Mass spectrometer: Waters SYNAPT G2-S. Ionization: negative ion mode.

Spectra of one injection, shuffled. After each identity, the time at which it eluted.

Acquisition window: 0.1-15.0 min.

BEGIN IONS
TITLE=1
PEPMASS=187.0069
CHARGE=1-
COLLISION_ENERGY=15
107.050 100 C7H7O-
187.006 8 C7H7O4S- precursor
108.053 7
END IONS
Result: The ion is C7H7O4S-. (p = 1.00). tR 2.89 min.

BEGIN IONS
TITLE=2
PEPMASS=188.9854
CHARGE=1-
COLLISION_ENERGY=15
109.029 100 C6H5O2-
108.022 9
110.033 7
188.985 4 C6H5O5S- precursor
END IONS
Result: Ion C6H5O5S-, likely [M-H]- of C6H6O5S; structure open. (p = 0.88). tR 2.14 min.
Possible structures for C6H6O5S [M-H]- (probability): Quinol sulfate, O=S(=O)(O)Oc1ccc(O)cc1 0.19; Dobesilic acid, O=S(=O)(O)c1cc(O)ccc1O 0.09; resorcinol sulfate, O=S(=O)(O)Oc1cccc(O)c1 0.06; something else 0.66

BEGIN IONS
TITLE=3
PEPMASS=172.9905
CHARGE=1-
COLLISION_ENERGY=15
93.035 100 C6H5O-
172.990 20 C6H5O4S- precursor
94.037 11
79.957 3
133.821 2
END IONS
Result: The ion is C6H5O4S-. (p = 1.00). tR 2.28 min.

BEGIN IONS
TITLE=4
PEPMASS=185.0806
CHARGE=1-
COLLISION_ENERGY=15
107.050 100 C7H7O-
141.091 12
123.081 12 C8H11O-
79.958 4
108.053 3
144.043 3
121.064 3
95.050 2
167.164 2
END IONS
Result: Ion C9H13O4-, likely [M-H]- of C9H14O4; structure open. (p = 0.94). tR 3.15 min.
Possible structures for C9H14O4 [M-H]- (probability): 1,1-Cyclopentanediacetic acid, O=C(O)CC1(CC(=O)O)CCCC1 0.06; 2-[3-(carboxymethyl)cyclopentyl]acetic acid, O=C(O)CC1CCC(CC(=O)O)C1 0.04; something else 0.90

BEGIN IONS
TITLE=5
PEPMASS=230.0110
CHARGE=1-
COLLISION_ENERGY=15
107.050 100 C7H7O-
150.055 32 C8H8NO2-
187.005 18
79.958 14
108.054 12
108.046 12 C6H6NO-
152.033 6
151.059 6
151.040 5 C8H7O3-
161.073 4
106.042 3
230.010 3
79.057 3
130.125 2
149.039 2
153.058 2
134.065 2
127.051 2
END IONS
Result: Ion C8H8NO5S-, likely [M-H]- of C8H9NO5S; structure open. (p = 0.97). tR 2.09 min.
Possible structures for C8H9NO5S [M-H]- (probability): NC(=O)Cc1cccc(OS(=O)(=O)O)c1 (in silico) 0.18; something else 0.82

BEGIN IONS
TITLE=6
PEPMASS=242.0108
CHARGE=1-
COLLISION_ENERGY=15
162.055 100 C9H8NO2-
147.032 36
163.059 11
242.011 8 C9H8NO5S- precursor
134.061 6 C8H8NO-
119.050 5 C8H7O-
146.024 4
148.036 3
END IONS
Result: Ion C9H8NO5S-, likely [M-H]- of C9H9NO5S; structure open. (p = 0.98). tR 2.00 min.
Possible structures for C9H9NO5S [M-H]- (probability): CC1C(=O)Nc2ccc(OS(=O)(=O)O)cc21 (in silico) 0.13; 1-methyl-5,6-dioxo-2,3-dihydroindole-2-sulfonic acid, CN1C2=CC(=O)C(=O)C=C2CC1S(=O)(=O)O 0.07; something else 0.80

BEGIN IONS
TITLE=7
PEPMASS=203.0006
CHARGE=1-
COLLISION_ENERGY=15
108.022 100
123.046 42 C7H7O2-
203.002 19 C7H7O5S- precursor
136.942 7
146.050 6
80.889 6
108.148 5
125.026 4
124.049 3
END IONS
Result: Ion C7H7O5S-, likely [M-H]- of C7H8O5S; structure open. Class: Organic sulfuric acids and derivatives. (p = 0.98). tR 2.35 min.
Possible structures for C7H8O5S [M-H]- (probability): 2-Methoxyphenol sulfate, COc1ccccc1OS(=O)(=O)O 0.12; 3-Methoxyphenol sulfate, COc1cccc(OS(=O)(=O)O)c1 0.03; something else 0.85

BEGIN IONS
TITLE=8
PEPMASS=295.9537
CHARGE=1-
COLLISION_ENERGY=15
204.983 100 C6H6ClN2O2S-
268.944 87
295.953 41
270.940 39
206.980 35 C6H7O4S2-
77.966 29
126.012 18 C6H5ClN-
121.040 8 C6H5N2O-
128.008 6
203.976 5
189.973 5 C6H5ClNO2S-
269.946 5
123.995 5
202.966 5
205.986 5
104.038 3
207.983 3
204.962 3
169.006 3
271.942 3
191.970 3
125.992 2
94.030 2
231.998 2
END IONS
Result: Best structure, with high confidence: Hydrochlorothiazide, NS(=O)(=O)c1cc2c(cc1Cl)NCNS2(=O)=O (C7H8ClN3O4S2, [M-H]-). (p = 1.00). tR 2.29 min.
Possible structures for C7H8ClN3O4S2 [M-H]- (probability): Hydrochlorothiazide, NS(=O)(=O)c1cc2c(cc1Cl)NCNS2(=O)=O 1.00; something else 0.00

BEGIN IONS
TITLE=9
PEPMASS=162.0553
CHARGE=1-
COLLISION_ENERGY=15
147.033 100
146.023 65
132.045 37 C8H6NO-
119.046 32
120.056 32
135.061 31
117.034 29 C8H5O-
END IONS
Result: Best ion formula, uncertain: C9H8NO2-. (p = 0.51). tR 2.02 min.

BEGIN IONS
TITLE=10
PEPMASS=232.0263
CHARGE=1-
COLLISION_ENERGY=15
152.072 100 C8H10NO2-
153.077 11
156.982 8
122.039 7
110.979 7
73.029 6 C3H5O2-
152.033 6
93.035 5 C6H5O-
166.943 4
108.047 4
140.011 3
168.864 3
122.032 3
102.057 3
109.030 3
187.111 2
79.055 2
128.123 2
END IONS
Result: Ion C8H10NO5S-, likely [M-H]- of C8H11NO5S; structure open. (p = 0.95). tR 1.41 min.
Possible structures for C8H11NO5S [M-H]- (probability): dopamine 3-O-sulfate, NCCc1ccc(O)c(OS(=O)(=O)O)c1 0.10; dopamine 4-O-sulfate, NCCc1ccc(OS(=O)(=O)O)c(O)c1 0.09; something else 0.81

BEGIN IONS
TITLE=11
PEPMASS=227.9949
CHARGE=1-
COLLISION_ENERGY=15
148.040 100 C8H6NO2-
120.045 18 C7H6NO-
149.043 9
227.995 8 C8H6NO5S- precursor
147.031 5
146.023 2
92.050 2
END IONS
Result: Ion C8H6NO5S-, likely [M-H]- of C8H7NO5S; structure open. (p = 0.99). tR 1.06 min.
Possible structures for C8H7NO5S [M-H]- (probability): (2-oxo-1,3-dihydroindol-5-yl) hydrogen sulfate, O=C1Cc2cc(OS(=O)(=O)O)ccc2N1 0.22; (5-hydroxy-1H-indol-6-yl) hydrogen sulfate, O=S(=O)(O)Oc1cc2[nH]ccc2cc1O 0.07; O=C1Cc2ccc(OS(=O)(=O)O)cc2N1 (in silico) 0.04; something else 0.67

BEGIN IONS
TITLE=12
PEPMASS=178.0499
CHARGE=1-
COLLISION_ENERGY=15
134.061 100 C8H8NO-
178.050 44 C9H8NO3- precursor
132.045 39 C8H6NO-
77.040 26 C6H5-
102.035 8 C7H4N-
135.062 4
105.034 3
133.050 3
65.912 3
121.031 2
END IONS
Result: The ion is C9H8NO3-. (p = 1.00). tR 2.43 min.

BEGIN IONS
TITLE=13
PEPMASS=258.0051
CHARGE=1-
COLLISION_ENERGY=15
178.050 100 C9H8NO3-
134.061 46 C8H8NO-
163.025 26
258.005 22 C9H8NO6S- precursor
179.053 20
150.056 11 C8H8NO2-
160.039 9
176.035 7 C9H6NO3-
135.034 7
107.036 5
135.065 5
133.052 4
81.035 4
249.870 4
136.035 3
106.066 3
161.044 3
119.050 3
119.034 3
131.037 3
242.982 3
194.051 3
135.030 3
118.027 2
158.935 2
129.103 2
END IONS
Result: Ion C9H8NO6S-, likely [M-H]- of C9H9NO6S; structure open. (p = 0.96). tR 1.67 min.
